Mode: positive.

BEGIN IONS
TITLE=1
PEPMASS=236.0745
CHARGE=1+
141.0006 31 C6H5O2S+ loss of C6H9N
199.0939 21
205.0451 7
219.0482 100 C12H11O2S+ loss of NH3
END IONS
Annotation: The ion is C12H14NO2S+. Elutes at 1.2 min. CE 30.

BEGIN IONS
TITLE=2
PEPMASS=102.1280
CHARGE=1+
58.0655 5 C3H8N+ loss of C3H8
60.0811 40 C3H10N+ loss of C3H6
74.0602 4
74.0966 10 C4H12N+ loss of C2H4
102.1280 100 C6H16N+ precursor
END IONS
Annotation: The ion is C6H16N+. Class: Organonitrogen compounds. Elutes at 1.2 min. CE 30.

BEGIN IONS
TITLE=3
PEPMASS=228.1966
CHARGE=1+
55.0545 14 C4H7+ loss of C9H19NO2
67.0546 22 C5H7+ loss of C8H19NO2
69.0701 18 C5H9+ loss of C8H17NO2
71.0493 5 C4H7O+ loss of C9H19NO
81.0701 40 C6H9+ loss of C7H17NO2
83.0857 51 C6H11+ loss of C7H15NO2
85.0649 5 C5H9O+ loss of C8H17NO
93.0700 5 C7H9+ loss of C6H17NO2
95.0858 100 C7H11+ loss of C6H15NO2
97.0649 6 C6H9O+ loss of C7H17NO
97.1014 32 C7H13+ loss of C6H13NO2
107.0855 5 C8H11+ loss of C5H15NO2
109.1015 70 C8H13+ loss of C5H13NO2
111.0805 11 C7H11O+ loss of C6H15NO
119.0854 13 C9H11+ loss of C4H15NO2
123.0807 5 C8H11O+ loss of C5H15NO
123.1166 5 C9H15+ loss of C4H11NO2
133.1013 19 C10H13+ loss of C3H13NO2
141.0004 17
147.1172 11 C11H15+ loss of C2H11NO2
149.1332 5 C11H17+ loss of C2H9NO2
151.1119 4 C10H15O+ loss of C3H11NO
151.1482 5 C11H19+ loss of C2H7NO2
170.0271 5
175.1485 75 C13H19+ loss of 2 H2O + NH3
193.1592 34 C13H21O+ loss of H2O + NH3
211.1698 15 C13H23O2+ loss of NH3
228.1962 17 C13H26NO2+ precursor
END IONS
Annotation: The ion is C13H26NO2+. Class: Fatty Acyls. Elutes at 1.2 min. CE 30.

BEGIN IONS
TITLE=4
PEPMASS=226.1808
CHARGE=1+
55.0546 9 C4H7+ loss of C9H17NO2
57.0702 5 C4H9+ loss of C9H15NO2
67.0544 28 C5H7+ loss of C8H17NO2
69.0701 15 C5H9+ loss of C8H15NO2
71.0493 4 C4H7O+ loss of C9H17NO
79.0545 9 C6H7+ loss of C7H17NO2
81.0700 74 C6H9+ loss of C7H15NO2
83.0491 5 C5H7O+ loss of C8H17NO
83.0856 30 C6H11+ loss of C7H13NO2
91.0541 6 C7H7+ loss of C6H17NO2
93.0701 23 C7H9+ loss of C6H15NO2
95.0857 61 C7H11+ loss of C6H13NO2
97.0651 17 C6H9O+ loss of C7H15NO
97.1012 14 C7H13+ loss of C6H11NO2
100.8554 4
104.8882 4
105.0700 6 C8H9+ loss of C5H15NO2
107.0858 46 C8H11+ loss of C5H13NO2
109.1012 5 C8H13+ loss of C5H11NO2
111.0805 8 C7H11O+ loss of C6H13NO
114.0915 4 C6H12NO+ loss of C7H12O
121.1013 24 C9H13+ loss of C4H11NO2
127.8455 4
131.0856 27 C10H11+ loss of C3H13NO2
135.1174 7 C10H15+ loss of C3H9NO2
147.1171 18 C11H15+ loss of C2H9NO2
149.1328 19 C11H17+ loss of C2H7NO2
163.1484 47 C12H19+ loss of CH5NO2
173.1327 81 C13H17+ loss of 2 H2O + NH3
180.1750 30 C12H22N+ loss of CH2O2
181.1587 6 C12H21O+ loss of CH3NO
191.1429 18 C13H19O+ loss of H2O + NH3
198.1470 12
208.1705 7 C13H22NO+ loss of H2O
209.1540 36 C13H21O2+ loss of NH3
226.1806 100 C13H24NO2+ precursor
END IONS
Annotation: The ion is C13H24NO2+. Elutes at 1.2 min. CE 30.

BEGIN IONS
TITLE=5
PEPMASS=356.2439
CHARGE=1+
73.9185 16
147.1163 20 C11H15+
187.1488 24 C14H19+ loss of C5H15NO5
205.1589 100 C14H21O+ loss of C5H13NO4
275.2011 35 C18H27O2+ loss of CH7NO3
285.1870 24
303.1963 76 C19H27O3+ loss of 2 H2O + NH3
321.2072 73 C19H29O4+ loss of H2O + NH3
339.2165 71 C19H31O5+ loss of NH3
END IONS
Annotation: C19H34NO5+; most likely C19H30O5 as [M+NH4]+. No structure assigned. Elutes at 1.2 min. CE 30.
Structure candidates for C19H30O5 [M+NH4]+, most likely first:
CC1(C2CCC3(C)C(O)CCC3C2CC(=O)O)CCC(O)CC1=O (0.04)
CC(O)C(=O)C1(C)CCC2C(C)(C)C(=O)CCC2(C)C1CC(=O)O (in silico) (0.03)
CC(=O)C1(C)CCC(C)C(C)(CCC(C)=CC(=O)O)C1CC(=O)O (0.03)
none of these (0.90)

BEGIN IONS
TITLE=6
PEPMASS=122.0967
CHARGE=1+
79.0545 1 C6H7+ loss of C2H5N
81.0700 1 C6H9+ loss of C2H3N
107.0733 1 C7H9N+•
122.0967 100 C8H12N+ precursor
END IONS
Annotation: The ion is C8H12N+. Elutes at 1.2 min. CE 30.

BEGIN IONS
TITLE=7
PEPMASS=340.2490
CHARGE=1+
231.1754 45 C16H23O+ loss of C3H11NO3
249.1854 17 C16H25O2+ loss of C3H9NO2
277.1802 100 C17H25O3+ loss of C2H9NO
340.2520 10 C19H34NO4+ precursor
END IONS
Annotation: The ion is C19H34NO4+. Elutes at 1.2 min. CE 30.

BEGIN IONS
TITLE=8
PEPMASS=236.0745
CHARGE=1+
95.0495 6 C6H7O+ loss of C6H7NOS
137.1666 7
141.0010 23 C6H5O2S+ loss of C6H9N
201.1646 6
219.0478 100 C12H11O2S+ loss of NH3
END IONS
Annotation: C12H10O2S, seen as [M+NH4]+; assigned to Diphenylsulfone, O=S(=O)(c1ccccc1)c1ccccc1. Elutes at 1.2 min. CE 30.
Structure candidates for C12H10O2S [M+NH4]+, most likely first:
Diphenylsulfone, O=S(=O)(c1ccccc1)c1ccccc1 (0.95)
none of these (0.05)

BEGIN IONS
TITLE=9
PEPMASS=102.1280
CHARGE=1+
58.0655 5 C3H8N+ loss of C3H8
60.0811 39 C3H10N+ loss of C3H6
74.0600 2
74.0965 13 C4H12N+ loss of C2H4
102.1280 100 C6H16N+ precursor
END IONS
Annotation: The ion is C6H16N+. Elutes at 1.3 min. CE 30.

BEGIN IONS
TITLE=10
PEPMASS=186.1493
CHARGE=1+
67.0547 16 C5H7+ loss of C5H13NO2
81.0700 45 C6H9+ loss of C4H11NO2
83.0858 10 C6H11+ loss of C4H9NO2
85.0649 8 C5H9O+ loss of C5H11NO
116.1075 10 C6H14NO+ loss of C4H6O
123.1170 100 C9H15+ loss of CH5NO2
133.1015 34 C10H13+ loss of 2 H2O + NH3
141.1283 7 C9H17O+ loss of CH3NO
151.1121 8 C10H15O+ loss of H2O + NH3
186.1493 12 C10H20NO2+ precursor
END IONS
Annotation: The ion is C10H20NO2+. Elutes at 1.3 min. CE 30.

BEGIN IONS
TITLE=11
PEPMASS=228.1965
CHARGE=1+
55.0547 15 C4H7+ loss of C9H19NO2
67.0545 22 C5H7+ loss of C8H19NO2
69.0701 18 C5H9+ loss of C8H17NO2
71.0494 6 C4H7O+ loss of C9H19NO
81.0702 44 C6H9+ loss of C7H17NO2
83.0857 48 C6H11+ loss of C7H15NO2
93.0702 13 C7H9+ loss of C6H17NO2
95.0857 100 C7H11+ loss of C6H15NO2
97.0648 6 C6H9O+ loss of C7H17NO
97.1013 31 C7H13+ loss of C6H13NO2
105.0698 4 C8H9+ loss of C5H17NO2
107.0858 4 C8H11+ loss of C5H15NO2
109.1015 70 C8H13+ loss of C5H13NO2
111.0806 12 C7H11O+ loss of C6H15NO
119.0858 17 C9H11+ loss of C4H15NO2
121.1013 5 C9H13+ loss of C4H13NO2
123.1169 6 C9H15+ loss of C4H11NO2
129.0914 5 C7H13O2+ loss of C6H13N
133.1014 17 C10H13+ loss of C3H13NO2
137.0964 7
141.0009 15
147.1171 17 C11H15+ loss of C2H11NO2
149.1327 5 C11H17+ loss of C2H9NO2
151.1118 4 C10H15O+ loss of C3H11NO
151.1479 12 C11H19+ loss of C2H7NO2
170.0270 5
172.0434 4
175.1488 73 C13H19+ loss of 2 H2O + NH3
193.1593 36 C13H21O+ loss of H2O + NH3
211.1707 13 C13H23O2+ loss of NH3
228.1961 21 C13H26NO2+ precursor
END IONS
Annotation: The ion is C13H26NO2+. Class: Fatty Acyls. Elutes at 1.3 min. CE 30.

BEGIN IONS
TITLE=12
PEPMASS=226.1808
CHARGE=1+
55.0546 5
67.0546 28
69.0700 18
71.0858 5
79.0545 16 C6H7+ loss of C7H17NO2
81.0701 83 C6H9+ loss of C7H15NO2
83.0857 22 C6H11+ loss of C7H13NO2
91.0540 5 C7H7+ loss of C6H17NO2
93.0700 25 C7H9+ loss of C6H15NO2
95.0857 75 C7H11+ loss of C6H13NO2
97.0652 6 C6H9O+ loss of C7H15NO
97.1014 10 C7H13+ loss of C6H11NO2
107.0855 49 C8H11+ loss of C5H13NO2
109.1014 17 C8H13+ loss of C5H11NO2
111.0808 5 C7H11O+ loss of C6H13NO
114.0914 4 C6H12NO+ loss of C7H12O
117.0703 5 C9H9+ loss of C4H15NO2
121.1013 21 C9H13+ loss of C4H11NO2
128.1066 5 C7H14NO+ loss of C6H10O
131.0856 27 C10H11+ loss of C3H13NO2
135.1173 9 C10H15+ loss of C3H9NO2
142.1230 5
147.1168 10 C11H15+ loss of C2H9NO2
149.1328 20 C11H17+ loss of C2H7NO2
153.0568 4
163.1487 35 C12H19+ loss of CH5NO2
173.1331 72 C13H17+ loss of 2 H2O + NH3
180.1751 43 C12H22N+ loss of CH2O2
191.1433 9 C13H19O+ loss of H2O + NH3
198.1859 8
208.1700 7 C13H22NO+ loss of H2O
209.1537 32 C13H21O2+ loss of NH3
226.1805 100 C13H24NO2+ precursor
END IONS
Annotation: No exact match. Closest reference: Brassylic acid, O=C(O)CCCCCCCCCCCC(=O)O ([M+H-H2O]+ 227.1642), shifted by -0.9840 (+HN -O). (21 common, 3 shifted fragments) That gives C13H24NO2+. The scaffold is a hypothesis. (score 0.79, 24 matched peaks). Elutes at 1.3 min. CE 30.

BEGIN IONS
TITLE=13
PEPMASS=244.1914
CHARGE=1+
67.0543 5 C5H7+ loss of C8H19NO3
69.0702 7 C5H9+ loss of C8H17NO3
74.0966 9 C4H12N+ loss of C9H14O3
81.0700 10 C6H9+ loss of C7H17NO3
83.0857 8 C6H11+ loss of C7H15NO3
93.0702 6 C7H9+ loss of C6H17NO3
95.0860 8 C7H11+ loss of C6H15NO3
97.1013 9 C7H13+ loss of C6H13NO3
107.0861 6 C8H11+ loss of C5H15NO3
121.1008 6 C9H13+ loss of C4H13NO3
163.1485 26 C12H19+ loss of CH7NO3
167.8257 4
180.1741 7
181.1593 19 C12H21O+ loss of CH5NO2
198.1848 8 C12H24NO+ loss of CH2O2
201.1611 6
209.1538 5 C13H21O2+ loss of H2O + NH3
214.2469 6
215.8483 5
226.1807 100 C13H24NO2+ loss of H2O
227.1648 5 C13H23O3+ loss of NH3
244.1913 9 C13H26NO3+ precursor
END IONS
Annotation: C13H26NO3+; most likely C13H25NO3 as [M+H]+. No structure assigned. Elutes at 1.3 min. CE 30.
Structure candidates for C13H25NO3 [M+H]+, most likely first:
13-amino-13-oxotridecanoic acid, NC(=O)CCCCCCCCCCCC(=O)O (in silico) (0.21)
none of these (0.79)

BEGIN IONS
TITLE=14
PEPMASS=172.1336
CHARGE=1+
67.0545 31 C5H7+ loss of C4H11NO2
83.0857 5 C6H11+ loss of C3H7NO2
95.0857 4 C7H11+ loss of C2H7NO2
109.1015 100 C8H13+ loss of CH5NO2
119.0855 5 C9H11+ loss of 2 H2O + NH3
137.0960 8 C9H13O+ loss of H2O + NH3
154.1231 5 C9H16NO+ loss of H2O
155.1065 7 C9H15O2+ loss of NH3
172.1333 5 C9H18NO2+ precursor
END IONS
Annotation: C9H18NO2+; most likely C9H14O2 as [M+NH4]+. No structure assigned. Elutes at 1.3 min. CE 30.

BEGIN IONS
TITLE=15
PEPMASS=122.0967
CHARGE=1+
79.0545 1 C6H7+ loss of C2H5N
81.0701 1 C6H9+ loss of C2H3N
107.0732 1 C7H9N+•
122.0967 100 C8H12N+ precursor
END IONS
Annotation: The ion is C8H12N+. Elutes at 1.3 min. CE 30.

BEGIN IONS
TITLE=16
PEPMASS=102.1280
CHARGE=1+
58.0654 6 C3H8N+ loss of C3H8
60.0811 40 C3H10N+ loss of C3H6
74.0602 2
74.0966 13 C4H12N+ loss of C2H4
102.1280 100 C6H16N+ precursor
END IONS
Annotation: The ion is C6H16N+. Class: Organonitrogen compounds. Elutes at 1.3 min. CE 30.

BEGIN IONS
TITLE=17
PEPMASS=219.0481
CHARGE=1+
53.0391 16 C4H5+ loss of C8H6O2S
95.0493 62 C6H7O+ loss of C6H4OS
105.0450 23
141.0008 100 C6H5O2S+ loss of C6H6
219.0481 100 C12H11O2S+ precursor
END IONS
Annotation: C12H11O2S+; most likely C12H10O2S as [M+H]+. No structure assigned. Elutes at 1.3 min. CE 30.
Structure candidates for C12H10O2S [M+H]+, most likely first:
Diphenylsulfone, O=S(=O)(c1ccccc1)c1ccccc1 (0.45)
none of these (0.55)

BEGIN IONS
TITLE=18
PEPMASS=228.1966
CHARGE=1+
55.0546 23 C4H7+ loss of C9H19NO2
67.0547 27 C5H7+ loss of C8H19NO2
69.0701 21 C5H9+ loss of C8H17NO2
71.0494 6 C4H7O+ loss of C9H19NO
81.0700 44 C6H9+ loss of C7H17NO2
83.0857 46 C6H11+ loss of C7H15NO2
85.0648 6 C5H9O+ loss of C8H17NO
91.0545 5 C7H7+ loss of C6H19NO2
93.0701 14 C7H9+ loss of C6H17NO2
95.0491 5 C6H7O+ loss of C7H19NO
95.0858 100 C7H11+ loss of C6H15NO2
97.0648 6 C6H9O+ loss of C7H17NO
97.1013 31 C7H13+ loss of C6H13NO2
107.0855 7 C8H11+ loss of C5H15NO2
109.1015 72 C8H13+ loss of C5H13NO2
111.0808 15 C7H11O+ loss of C6H15NO
119.0858 18 C9H11+ loss of C4H15NO2
123.1172 8 C9H15+ loss of C4H11NO2
133.1019 22 C10H13+ loss of C3H13NO2
135.1176 5 C10H15+ loss of C3H11NO2
137.0960 6
141.0008 16
147.1171 19 C11H15+ loss of C2H11NO2
151.1118 5 C10H15O+ loss of C3H11NO
151.1485 20 C11H19+ loss of C2H7NO2
164.0430 5
170.0264 4
172.0417 5
175.1125 5
175.1484 74 C13H19+ loss of 2 H2O + NH3
193.1236 8
193.1595 41 C13H21O+ loss of H2O + NH3
210.1479 4
210.1855 5 C13H24NO+ loss of H2O
211.1703 8 C13H23O2+ loss of NH3
228.1964 21 C13H26NO2+ precursor
END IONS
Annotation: The ion is C13H26NO2+. Elutes at 1.3 min. CE 30.

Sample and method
Species: Homo sapiens
Instrument: Thermo Q Exactive Plus Orbitrap
Material: jejunum lumen supernatant
Method: HILIC, positive mode
Time: time point 6
Run details: factor: Time point 6
Dataset: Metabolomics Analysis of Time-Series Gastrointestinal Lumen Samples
